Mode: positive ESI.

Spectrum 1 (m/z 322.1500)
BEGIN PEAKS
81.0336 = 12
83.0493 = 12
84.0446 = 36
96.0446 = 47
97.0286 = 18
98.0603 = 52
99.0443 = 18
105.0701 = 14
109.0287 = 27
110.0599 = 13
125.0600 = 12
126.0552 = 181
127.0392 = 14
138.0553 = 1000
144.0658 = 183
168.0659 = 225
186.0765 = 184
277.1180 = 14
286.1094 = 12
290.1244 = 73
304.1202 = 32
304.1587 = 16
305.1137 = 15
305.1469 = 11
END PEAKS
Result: Likely formula C13H23NO8 ([M+H]+, ion C13H24NO8+). Class: Organooxygen compounds. Retention 2.0 min.
Peak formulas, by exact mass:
  290.1244 = C12H20NO7+ (loss of CH4O)
  186.0765 = C8H12NO4+ (loss of C5H12O4)
  168.0659 = C8H10NO3+ (loss of C5H14O5)
  144.0658 = C6H10NO3+ (loss of C7H14O5)
  138.0553 = C7H8NO2+ (loss of C6H16O6)
  126.0552 = C6H8NO2+ (loss of C7H16O6)
  98.0603 = C5H8NO+
  96.0446 = C5H6NO+
Possible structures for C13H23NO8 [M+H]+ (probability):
  COC(=O)C(C)OC1C(O)C(CO)OC(OC)C1NC(C)=O 0.30
  CC(=O)NC1C(OCCCCC(=O)O)OC(CO)C(O)C1O 0.03
  not listed 0.67

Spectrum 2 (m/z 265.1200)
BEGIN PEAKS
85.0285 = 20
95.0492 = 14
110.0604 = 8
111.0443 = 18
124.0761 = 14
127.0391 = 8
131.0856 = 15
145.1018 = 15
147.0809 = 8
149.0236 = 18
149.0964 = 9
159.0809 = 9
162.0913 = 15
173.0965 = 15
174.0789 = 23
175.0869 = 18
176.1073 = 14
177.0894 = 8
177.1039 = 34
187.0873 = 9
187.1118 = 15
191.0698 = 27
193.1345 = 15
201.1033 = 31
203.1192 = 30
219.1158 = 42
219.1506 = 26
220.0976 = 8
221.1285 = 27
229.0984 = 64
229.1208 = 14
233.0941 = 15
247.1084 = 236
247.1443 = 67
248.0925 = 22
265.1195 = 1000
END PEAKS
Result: The ion is C13H17N2O4+. Retention 1.8 min.
Peak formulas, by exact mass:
  265.1195 = precursor
  248.0925 = C13H14NO4+ (loss of NH3)
  247.1084 = C13H15N2O3+ (loss of H2O)
  229.0984 = C13H13N2O2+ (loss of 2 H2O)
  221.1285 = C12H17N2O2+ (loss of CO2)
  203.1192 = C12H15N2O+ (loss of CH2O3)
  201.1033 = C12H13N2O+ (loss of CH2O2 + H2O)
  193.1345 = C11H17N2O+ (loss of C2O3)
  191.0698 = C11H11O3+ (loss of C2H6N2O)
  176.1073 = C11H14NO+ (loss of C2H3NO3)
  175.0869 = C10H11N2O+ (loss of C3H6O3)
  173.0965 = C12H13O+ (loss of CH4N2O3)
  162.0913 = C10H12NO+ (loss of C3H5NO3)
  149.0236 = C8H5O3+ (loss of C5H12N2O)
  145.1018 = C11H13+ (loss of C2H4N2O4)
  131.0856 = C10H11+ (loss of C3H6N2O4)
  124.0761 = C7H10NO+ (loss of C6H7NO3)
  111.0443 = C6H7O2+ (loss of C7H10N2O2)
  95.0492 = C6H7O+ (loss of C7H10N2O3)
  85.0285 = C4H5O2+ (loss of C9H12N2O2)

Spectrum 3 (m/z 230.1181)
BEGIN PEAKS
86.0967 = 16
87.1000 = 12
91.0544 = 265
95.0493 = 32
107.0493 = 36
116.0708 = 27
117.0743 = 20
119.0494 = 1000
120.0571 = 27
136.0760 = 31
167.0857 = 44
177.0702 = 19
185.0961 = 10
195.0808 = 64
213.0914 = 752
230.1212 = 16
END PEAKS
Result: The ion is C14H16NO2+. Another ion of the same compound would help confirm this. Retention 2.4 min.
Peak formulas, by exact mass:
  213.0914 = C14H13O2+ (loss of NH3)
  195.0808 = C14H11O+ (loss of H2O + NH3)
  167.0857 = C13H11+ (loss of CH5NO2)
  119.0494 = C8H7O+ (loss of C6H9NO)
  91.0544 = C7H7+ (loss of C7H9NO2)

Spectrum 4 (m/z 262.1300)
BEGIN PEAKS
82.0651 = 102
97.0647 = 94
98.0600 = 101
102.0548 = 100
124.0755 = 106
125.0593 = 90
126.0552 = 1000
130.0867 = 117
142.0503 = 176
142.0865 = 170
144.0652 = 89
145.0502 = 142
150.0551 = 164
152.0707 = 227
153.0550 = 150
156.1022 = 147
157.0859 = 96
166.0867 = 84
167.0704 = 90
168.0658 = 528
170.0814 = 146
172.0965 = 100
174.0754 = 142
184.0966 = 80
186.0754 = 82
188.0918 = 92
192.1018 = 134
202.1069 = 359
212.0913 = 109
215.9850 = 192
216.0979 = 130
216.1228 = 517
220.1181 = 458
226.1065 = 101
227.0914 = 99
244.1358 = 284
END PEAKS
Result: The ion is C11H20NO6+. Retention 1.9 min.
Peak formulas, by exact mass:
  227.0914 = C11H15O5+ (loss of H2O + NH3)
  220.1181 = C9H18NO5+ (loss of C2H2O)
  216.1228 = C10H18NO4+ (loss of CH2O2)
  212.0913 = C10H14NO4+ (loss of CH6O2)
  202.1069 = C9H16NO4+ (loss of C2H4O2)
  188.0918 = C8H14NO4+ (loss of C3H6O2)
  184.0966 = C9H14NO3+ (loss of C2H6O3)
  172.0965 = C8H14NO3+ (loss of C3H6O3)
  170.0814 = C8H12NO3+ (loss of C3H8O3)
  168.0658 = C8H10NO3+ (loss of C3H10O3)
  167.0704 = C9H11O3+ (loss of C2H9NO3)
  166.0867 = C9H12NO2+ (loss of C2H8O4)
  157.0859 = C8H13O3+ (loss of C3H7NO3)
  156.1022 = C8H14NO2+ (loss of C3H6O4)
  153.0550 = C8H9O3+ (loss of C3H11NO3)
  152.0707 = C8H10NO2+ (loss of C3H10O4)
  150.0551 = C8H8NO2+ (loss of C3H12O4)
  145.0502 = C6H9O4+ (loss of C5H11NO2)
  144.0652 = C6H10NO3+ (loss of C5H10O3)
  142.0865 = C7H12NO2+ (loss of C4H8O4)
  142.0503 = C6H8NO3+ (loss of C5H12O3)
  130.0867 = C6H12NO2+ (loss of C5H8O4)
  126.0552 = C6H8NO2+ (loss of C5H12O4)
  125.0593 = C7H9O2+ (loss of C4H11NO4)
  124.0755 = C7H10NO+ (loss of C4H10O5)
  102.0548 = C4H8NO2+ (loss of C7H12O4)
  98.0600 = C5H8NO+ (loss of C6H12O5)
  97.0647 = C6H9O+ (loss of C5H11NO5)
  82.0651 = C5H8N+ (loss of C6H12O6)

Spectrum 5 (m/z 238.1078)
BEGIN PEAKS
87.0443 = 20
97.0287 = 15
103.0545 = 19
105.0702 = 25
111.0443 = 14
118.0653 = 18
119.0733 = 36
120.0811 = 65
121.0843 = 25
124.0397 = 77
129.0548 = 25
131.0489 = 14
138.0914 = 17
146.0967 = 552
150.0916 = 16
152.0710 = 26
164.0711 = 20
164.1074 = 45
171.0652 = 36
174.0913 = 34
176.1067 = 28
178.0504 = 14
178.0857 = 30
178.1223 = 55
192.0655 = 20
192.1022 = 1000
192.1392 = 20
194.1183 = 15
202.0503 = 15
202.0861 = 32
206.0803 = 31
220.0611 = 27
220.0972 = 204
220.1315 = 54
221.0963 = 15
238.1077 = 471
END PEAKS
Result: Likely formula C12H15NO4 ([M+H]+, ion C12H16NO4+). Class: Carboxylic acids and derivatives. Retention 2.0 min.
Peak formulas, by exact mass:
  238.1077 = precursor
  220.0972 = C12H14NO3+ (loss of H2O)
  192.1022 = C11H14NO2+ (loss of CH2O2)
  164.1074 = C10H14NO+ (loss of C2H2O3)
  146.0967 = C10H12N+ (loss of C2H4O4)
  124.0397 = C6H6NO2+ (loss of C6H10O2)
  120.0811 = C8H10N+ (loss of C4H6O4)

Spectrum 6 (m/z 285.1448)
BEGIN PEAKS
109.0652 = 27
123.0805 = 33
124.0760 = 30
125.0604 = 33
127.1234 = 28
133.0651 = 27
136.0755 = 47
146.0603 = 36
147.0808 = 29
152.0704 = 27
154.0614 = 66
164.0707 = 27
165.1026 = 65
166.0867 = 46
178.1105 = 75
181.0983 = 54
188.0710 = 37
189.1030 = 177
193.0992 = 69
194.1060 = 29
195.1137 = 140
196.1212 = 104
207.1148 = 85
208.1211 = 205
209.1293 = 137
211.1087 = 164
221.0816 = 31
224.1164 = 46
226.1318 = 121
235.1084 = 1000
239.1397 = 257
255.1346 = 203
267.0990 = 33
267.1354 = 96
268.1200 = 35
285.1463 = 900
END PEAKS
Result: Likely formula C13H20N2O5 ([M+H]+, ion C13H21N2O5+). Retention 2.1 min.
Peak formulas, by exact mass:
  285.1463 = precursor
  267.1354 = C13H19N2O4+ (loss of H2O)
  255.1346 = C12H19N2O4+ (loss of CH2O)
  239.1397 = C12H19N2O3+ (loss of CH2O2)
  235.1084 = C12H15N2O3+ (loss of CH6O2)
  226.1318 = C11H18N2O3+•
  211.1087 = C10H15N2O3+ (loss of C3H6O2)
  209.1293 = C11H17N2O2+ (loss of C2H4O3)
  208.1211 = C11H16N2O2+•
  196.1212 = C10H16N2O2+•
  195.1137 = C10H15N2O2+ (loss of C3H6O3)
  189.1030 = C11H13N2O+ (loss of C2H8O4)
  181.0983 = C9H13N2O2+ (loss of C4H8O3)
  166.0867 = C9H12NO2+ (loss of C4H9NO3)
  165.1026 = C9H13N2O+ (loss of C4H8O4)
  136.0755 = C8H10NO+ (loss of C5H11NO4)

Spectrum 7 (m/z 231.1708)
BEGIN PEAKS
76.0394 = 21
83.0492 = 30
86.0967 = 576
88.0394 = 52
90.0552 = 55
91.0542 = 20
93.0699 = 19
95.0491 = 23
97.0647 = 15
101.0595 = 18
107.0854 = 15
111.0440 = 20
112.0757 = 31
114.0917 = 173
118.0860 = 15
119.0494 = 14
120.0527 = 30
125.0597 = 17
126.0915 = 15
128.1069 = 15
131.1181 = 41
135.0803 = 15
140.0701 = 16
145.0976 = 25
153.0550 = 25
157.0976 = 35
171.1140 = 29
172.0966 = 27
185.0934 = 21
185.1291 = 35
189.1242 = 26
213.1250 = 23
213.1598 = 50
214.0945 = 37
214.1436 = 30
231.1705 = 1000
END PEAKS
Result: Likely formula C11H22N2O3 ([M+H]+, ion C11H23N2O3+). Retention 2.0 min.
Peak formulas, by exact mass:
  231.1705 = precursor
  214.1436 = C11H20NO3+ (loss of NH3)
  213.1598 = C11H21N2O2+ (loss of H2O)
  189.1242 = C8H17N2O3+ (loss of C3H6)
  185.1291 = C9H17N2O2+ (loss of C2H6O)
  172.0966 = C8H14NO3+ (loss of C3H9N)
  171.1140 = C8H15N2O2+ (loss of C3H8O)
  157.0976 = C7H13N2O2+ (loss of C4H10O)
  145.0976 = C6H13N2O2+ (loss of C5H10O)
  131.1181 = C6H15N2O+ (loss of C5H8O2)
  114.0917 = C6H12NO+ (loss of C5H11NO2)
  112.0757 = C6H10NO+ (loss of C5H13NO2)
  90.0552 = C3H8NO2+ (loss of C8H15NO)
  88.0394 = C3H6NO2+ (loss of C8H17NO)
  86.0967 = C5H12N+ (loss of C6H11NO3)
  83.0492 = C5H7O+ (loss of C6H16N2O2)

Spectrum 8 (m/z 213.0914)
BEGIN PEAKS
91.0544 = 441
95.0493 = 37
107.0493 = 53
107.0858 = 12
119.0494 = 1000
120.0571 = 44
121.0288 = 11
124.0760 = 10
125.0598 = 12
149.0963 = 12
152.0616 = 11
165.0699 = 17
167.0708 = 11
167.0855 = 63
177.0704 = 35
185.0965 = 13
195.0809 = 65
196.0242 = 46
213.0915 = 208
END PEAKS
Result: The ion is C14H13O2+. Class: Stilbenes. Retention 2.3 min.
Peak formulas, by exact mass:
  213.0915 = precursor
  195.0809 = C14H11O+ (loss of H2O)
  167.0855 = C13H11+ (loss of CH2O2)
  119.0494 = C8H7O+ (loss of C6H6O)
  107.0493 = C7H7O+ (loss of C7H6O)
  91.0544 = C7H7+ (loss of C7H6O2)

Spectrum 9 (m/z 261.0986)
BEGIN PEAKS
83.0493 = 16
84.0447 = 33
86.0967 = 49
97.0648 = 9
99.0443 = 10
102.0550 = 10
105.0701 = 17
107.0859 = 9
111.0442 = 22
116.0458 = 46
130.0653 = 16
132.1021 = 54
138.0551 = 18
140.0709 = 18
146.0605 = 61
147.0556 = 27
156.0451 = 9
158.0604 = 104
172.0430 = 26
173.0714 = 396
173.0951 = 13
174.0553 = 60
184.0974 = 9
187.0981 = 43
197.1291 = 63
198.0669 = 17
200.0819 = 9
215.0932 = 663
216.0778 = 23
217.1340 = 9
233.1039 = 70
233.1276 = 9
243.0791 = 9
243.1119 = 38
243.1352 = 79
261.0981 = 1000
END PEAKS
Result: Best formula C12H12N4O3 as [M+H]+; not identified further. Retention 2.0 min.
Peak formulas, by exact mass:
  261.0981 = precursor
  233.1039 = C11H13N4O2+ (loss of CO)
  215.0932 = C11H11N4O+ (loss of CH2O2)
  187.0981 = C10H11N4+ (loss of C2H2O3)
  174.0553 = C10H8NO2+ (loss of C2H5N3O)
  173.0714 = C10H9N2O+ (loss of C2H4N2O2)
  158.0604 = C10H8NO+ (loss of C2H5N3O2)
  147.0556 = C8H7N2O+ (loss of C4H6N2O2)
  146.0605 = C9H8NO+ (loss of C3H5N3O2)
  116.0458 = C3H6N3O2+ (loss of C9H7NO)
  84.0447 = C4H6NO+ (loss of C8H7N3O2)

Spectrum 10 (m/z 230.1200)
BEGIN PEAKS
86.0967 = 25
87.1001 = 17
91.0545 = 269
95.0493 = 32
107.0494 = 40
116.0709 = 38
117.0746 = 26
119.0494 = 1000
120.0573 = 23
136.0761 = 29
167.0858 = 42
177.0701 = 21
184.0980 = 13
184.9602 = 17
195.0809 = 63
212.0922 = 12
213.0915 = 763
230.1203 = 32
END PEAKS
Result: No confident match or formula. Retention 2.3 min.

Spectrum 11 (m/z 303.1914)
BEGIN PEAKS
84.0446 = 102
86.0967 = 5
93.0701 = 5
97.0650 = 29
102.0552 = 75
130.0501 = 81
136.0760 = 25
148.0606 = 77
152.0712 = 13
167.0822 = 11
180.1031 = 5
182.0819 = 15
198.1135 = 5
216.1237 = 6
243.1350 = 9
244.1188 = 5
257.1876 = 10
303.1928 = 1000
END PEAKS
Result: The ion is C14H27N2O5+. Retention 1.7 min.
Peak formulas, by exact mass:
  303.1928 = precursor
  244.1188 = C11H18NO5+ (loss of C3H9N)
  243.1350 = C11H19N2O4+ (loss of C3H8O)
  216.1237 = C10H18NO4+ (loss of C4H9NO)
  198.1135 = C10H16NO3+ (loss of C4H11NO2)
  152.0712 = C8H10NO2+ (loss of C6H17NO3)
  148.0606 = C5H10NO4+ (loss of C9H17NO)
  136.0760 = C8H10NO+ (loss of C6H17NO4)
  130.0501 = C5H8NO3+ (loss of C9H19NO2)
  102.0552 = C4H8NO2+
  97.0650 = C6H9O+
  93.0701 = C7H9+
  86.0967 = C5H12N+
  84.0446 = C4H6NO+

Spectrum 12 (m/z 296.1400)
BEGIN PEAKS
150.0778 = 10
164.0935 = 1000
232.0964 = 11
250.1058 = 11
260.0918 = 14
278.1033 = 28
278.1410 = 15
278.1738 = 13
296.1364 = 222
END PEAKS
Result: Not annotated. Retention 2.4 min.

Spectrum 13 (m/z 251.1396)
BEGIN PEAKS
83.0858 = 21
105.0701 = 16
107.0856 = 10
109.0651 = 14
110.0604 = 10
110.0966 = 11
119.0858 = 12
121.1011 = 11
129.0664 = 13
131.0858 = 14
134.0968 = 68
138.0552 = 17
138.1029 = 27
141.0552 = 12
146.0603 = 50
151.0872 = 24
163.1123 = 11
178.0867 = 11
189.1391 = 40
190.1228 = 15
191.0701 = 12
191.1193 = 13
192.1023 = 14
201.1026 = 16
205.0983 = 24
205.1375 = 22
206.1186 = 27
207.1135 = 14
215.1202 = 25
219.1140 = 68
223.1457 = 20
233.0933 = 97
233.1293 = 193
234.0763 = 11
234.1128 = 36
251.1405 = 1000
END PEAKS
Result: The ion is C13H19N2O3+. Retention 2.2 min.
Peak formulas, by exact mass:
  251.1405 = precursor
  234.1128 = C13H16NO3+ (loss of NH3)
  233.1293 = C13H17N2O2+ (loss of H2O)
  219.1140 = C12H15N2O2+ (loss of CH4O)
  207.1135 = C11H15N2O2+ (loss of C2H4O)
  206.1186 = C12H16NO2+ (loss of CH3NO)
  205.0983 = C11H13N2O2+ (loss of C2H6O)
  201.1026 = C12H13N2O+ (loss of CH6O2)
  192.1023 = C11H14NO2+ (loss of C2H5NO)
  191.1193 = C11H15N2O+ (loss of C2H4O2)
  191.0701 = C11H11O3+ (loss of C2H8N2)
  190.1228 = C12H16NO+ (loss of CH3NO2)
  189.1391 = C12H17N2+ (loss of CH2O3)
  178.0867 = C10H12NO2+ (loss of C3H7NO)
  163.1123 = C11H15O+ (loss of C2H4N2O2)
  151.0872 = C8H11N2O+ (loss of C5H8O2)
  146.0603 = C9H8NO+ (loss of C4H11NO2)
  141.0552 = C7H9O3+ (loss of C6H10N2)
  138.0552 = C7H8NO2+ (loss of C6H11NO)
  134.0968 = C9H12N+ (loss of C4H7NO3)
  131.0858 = C10H11+ (loss of C3H8N2O3)
  129.0664 = C5H9N2O2+ (loss of C8H10O)
  121.1011 = C9H13+ (loss of C4H6N2O3)
  119.0858 = C9H11+ (loss of C4H8N2O3)
  110.0966 = C7H12N+ (loss of C6H7NO3)
  110.0604 = C6H8NO+ (loss of C7H11NO2)
  109.0651 = C7H9O+ (loss of C6H10N2O2)
  107.0856 = C8H11+ (loss of C5H8N2O3)
  105.0701 = C8H9+ (loss of C5H10N2O3)
  83.0858 = C6H11+ (loss of C7H8N2O3)

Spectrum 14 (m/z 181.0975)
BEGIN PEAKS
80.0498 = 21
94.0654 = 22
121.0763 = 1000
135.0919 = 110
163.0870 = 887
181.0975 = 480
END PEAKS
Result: The ion is C9H13N2O2+. Retention 2.2 min.
Peak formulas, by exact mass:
  181.0975 = precursor
  163.0870 = C9H11N2O+ (loss of H2O)
  135.0919 = C8H11N2+ (loss of CH2O2)
  121.0763 = C7H9N2+ (loss of C2H4O2)

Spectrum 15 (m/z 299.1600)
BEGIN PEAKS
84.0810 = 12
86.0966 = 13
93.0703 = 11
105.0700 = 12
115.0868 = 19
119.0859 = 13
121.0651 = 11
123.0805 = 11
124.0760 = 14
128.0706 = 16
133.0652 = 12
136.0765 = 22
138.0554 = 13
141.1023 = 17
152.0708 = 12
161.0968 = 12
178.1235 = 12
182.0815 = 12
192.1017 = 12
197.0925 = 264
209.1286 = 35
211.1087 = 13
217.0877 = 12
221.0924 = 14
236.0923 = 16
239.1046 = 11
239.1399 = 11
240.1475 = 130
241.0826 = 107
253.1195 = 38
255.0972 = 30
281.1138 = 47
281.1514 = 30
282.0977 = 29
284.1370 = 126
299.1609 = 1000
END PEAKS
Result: Likely formula C14H22N2O5 ([M+H]+, ion C14H23N2O5+). Retention 2.2 min.
Peak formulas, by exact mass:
  299.1609 = precursor
  284.1370 = C13H20N2O5+•
  255.0972 = C11H15N2O5+ (loss of C3H8)
  253.1195 = C12H17N2O4+ (loss of C2H6O)
  241.0826 = C10H13N2O5+ (loss of C4H10)
  240.1475 = C12H20N2O3+•
  239.1399 = C12H19N2O3+ (loss of C2H4O2)
  236.0923 = C12H14NO4+ (loss of C2H9NO)
  221.0924 = C11H13N2O3+ (loss of C3H10O2)
  211.1087 = C10H15N2O3+ (loss of C4H8O2)
  209.1286 = C11H17N2O2+ (loss of C3H6O3)
  197.0925 = C9H13N2O3+ (loss of C5H10O2)
  192.1017 = C11H14NO2+ (loss of C3H9NO3)
  182.0815 = C9H12NO3+ (loss of C5H11NO2)
  178.1235 = C11H16NO+ (loss of C3H7NO4)
  161.0968 = C11H13O+ (loss of C3H10N2O4)
  152.0708 = C8H10NO2+ (loss of C6H13NO3)
  141.1023 = C7H13N2O+ (loss of C7H10O4)
  138.0554 = C7H8NO2+ (loss of C7H15NO3)
  136.0765 = C8H10NO+ (loss of C6H13NO4)
  133.0652 = C9H9O+ (loss of C5H14N2O4)
  128.0706 = C6H10NO2+ (loss of C8H13NO3)
  124.0760 = C7H10NO+ (loss of C7H13NO4)
  123.0805 = C8H11O+ (loss of C6H12N2O4)
  121.0651 = C8H9O+ (loss of C6H14N2O4)
  119.0859 = C9H11+ (loss of C5H12N2O5)
  115.0868 = C5H11N2O+ (loss of C9H12O4)
  105.0700 = C8H9+ (loss of C6H14N2O5)
  93.0703 = C7H9+
  86.0966 = C5H12N+
  84.0810 = C5H10N+

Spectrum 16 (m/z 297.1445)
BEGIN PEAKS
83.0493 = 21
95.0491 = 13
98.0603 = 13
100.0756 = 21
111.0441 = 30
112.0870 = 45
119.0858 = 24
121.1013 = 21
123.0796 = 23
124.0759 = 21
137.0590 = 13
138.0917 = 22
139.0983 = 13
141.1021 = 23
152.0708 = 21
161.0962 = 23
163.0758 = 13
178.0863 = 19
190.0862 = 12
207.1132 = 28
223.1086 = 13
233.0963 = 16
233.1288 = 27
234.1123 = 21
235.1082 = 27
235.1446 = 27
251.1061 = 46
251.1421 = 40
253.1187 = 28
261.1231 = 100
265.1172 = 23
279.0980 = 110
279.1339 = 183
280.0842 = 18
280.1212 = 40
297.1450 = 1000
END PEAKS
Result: The ion is C14H21N2O5+. Retention 1.9 min.
Peak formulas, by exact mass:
  297.1450 = precursor
  279.1339 = C14H19N2O4+ (loss of H2O)
  261.1231 = C14H17N2O3+ (loss of 2 H2O)
  253.1187 = C12H17N2O4+ (loss of C2H4O)
  235.1446 = C13H19N2O2+ (loss of CH2O3)
  235.1082 = C12H15N2O3+ (loss of C2H6O2)
  234.1123 = C13H16NO3+ (loss of CH5NO2)
  233.1288 = C13H17N2O2+ (loss of CH2O2 + H2O)
  223.1086 = C11H15N2O3+ (loss of C3H6O2)
  207.1132 = C11H15N2O2+ (loss of C3H6O3)
  190.0862 = C11H12NO2+ (loss of C3H9NO3)
  178.0863 = C10H12NO2+ (loss of C4H9NO3)
  163.0758 = C10H11O2+ (loss of C4H10N2O3)
  161.0962 = C11H13O+ (loss of C3H8N2O4)
  152.0708 = C8H10NO2+ (loss of C6H11NO3)
  141.1021 = C7H13N2O+ (loss of C7H8O4)
  138.0917 = C8H12NO+ (loss of C6H9NO4)
  137.0590 = C8H9O2+ (loss of C6H12N2O3)
  124.0759 = C7H10NO+ (loss of C7H11NO4)
  121.1013 = C9H13+ (loss of C5H8N2O5)
  119.0858 = C9H11+ (loss of C5H10N2O5)
  111.0441 = C6H7O2+ (loss of C8H14N2O3)
  100.0756 = C5H10NO+ (loss of C9H11NO4)
  98.0603 = C5H8NO+ (loss of C9H13NO4)
  95.0491 = C6H7O+
  83.0493 = C5H7O+

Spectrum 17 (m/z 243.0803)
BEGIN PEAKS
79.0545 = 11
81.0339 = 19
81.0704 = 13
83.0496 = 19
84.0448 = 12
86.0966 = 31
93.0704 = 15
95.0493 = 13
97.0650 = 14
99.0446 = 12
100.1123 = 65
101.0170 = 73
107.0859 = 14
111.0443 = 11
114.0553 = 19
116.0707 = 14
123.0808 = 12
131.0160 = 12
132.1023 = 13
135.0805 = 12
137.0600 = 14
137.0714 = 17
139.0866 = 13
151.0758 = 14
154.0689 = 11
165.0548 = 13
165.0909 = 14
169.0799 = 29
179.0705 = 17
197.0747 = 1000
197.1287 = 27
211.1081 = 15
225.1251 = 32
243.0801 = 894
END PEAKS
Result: Likely formula C10H14N2O3S ([M+H]+, ion C10H15N2O3S+). Retention 2.1 min.
Peak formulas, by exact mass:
  243.0801 = precursor
  197.0747 = C9H13N2OS+ (loss of CH2O2)
  101.0170 = C3H5N2S+ (loss of C7H10O3)
Possible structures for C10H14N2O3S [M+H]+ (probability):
  alpha-Dehydrobiotin, O=C(O)C=CCCC1SCC2NC(=O)NC21 0.13
  not listed 0.87

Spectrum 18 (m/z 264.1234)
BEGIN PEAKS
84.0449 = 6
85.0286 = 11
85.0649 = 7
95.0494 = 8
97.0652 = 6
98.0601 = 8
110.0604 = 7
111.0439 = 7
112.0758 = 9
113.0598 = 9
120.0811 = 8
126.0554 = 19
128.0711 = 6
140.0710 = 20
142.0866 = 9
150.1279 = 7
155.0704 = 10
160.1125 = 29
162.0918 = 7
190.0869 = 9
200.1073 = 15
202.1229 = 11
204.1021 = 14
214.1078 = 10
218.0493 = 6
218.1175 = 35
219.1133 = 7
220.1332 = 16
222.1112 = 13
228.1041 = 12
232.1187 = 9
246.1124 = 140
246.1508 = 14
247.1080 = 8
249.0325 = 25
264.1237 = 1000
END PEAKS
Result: The ion is C14H18NO4+. Retention 2.0 min.
Peak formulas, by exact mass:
  264.1237 = precursor
  246.1124 = C14H16NO3+ (loss of H2O)
  220.1332 = C13H18NO2+ (loss of CO2)
  218.1175 = C13H16NO2+ (loss of CH2O2)
  214.1078 = C10H16NO4+ (loss of C4H2)
  204.1021 = C12H14NO2+ (loss of C2H4O2)
  202.1229 = C13H16NO+ (loss of CH2O3)
  200.1073 = C13H14NO+ (loss of CH2O2 + H2O)
  190.0869 = C11H12NO2+ (loss of C3H6O2)
  162.0918 = C10H12NO+ (loss of C4H6O3)
  160.1125 = C11H14N+ (loss of C3H4O4)
  155.0704 = C8H11O3+ (loss of C6H7NO)
  150.1279 = C10H16N+ (loss of C4H2O4)
  142.0866 = C7H12NO2+ (loss of C7H6O2)
  140.0710 = C7H10NO2+ (loss of C7H8O2)
  128.0711 = C6H10NO2+ (loss of C8H8O2)
  126.0554 = C6H8NO2+ (loss of C8H10O2)
  120.0811 = C8H10N+ (loss of C6H8O4)
  113.0598 = C6H9O2+ (loss of C8H9NO2)
  112.0758 = C6H10NO+ (loss of C8H8O3)
  111.0439 = C6H7O2+ (loss of C8H11NO2)
  110.0604 = C6H8NO+ (loss of C8H10O3)
  98.0601 = C5H8NO+ (loss of C9H10O3)
  97.0652 = C6H9O+ (loss of C8H9NO3)
  95.0494 = C6H7O+ (loss of C8H11NO3)
  85.0649 = C5H9O+ (loss of C9H9NO3)
  85.0286 = C4H5O2+ (loss of C10H13NO2)
  84.0449 = C4H6NO+ (loss of C10H12O3)

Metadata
Source given for the study: environmental samples
Instrument: Q Exactive
Sample: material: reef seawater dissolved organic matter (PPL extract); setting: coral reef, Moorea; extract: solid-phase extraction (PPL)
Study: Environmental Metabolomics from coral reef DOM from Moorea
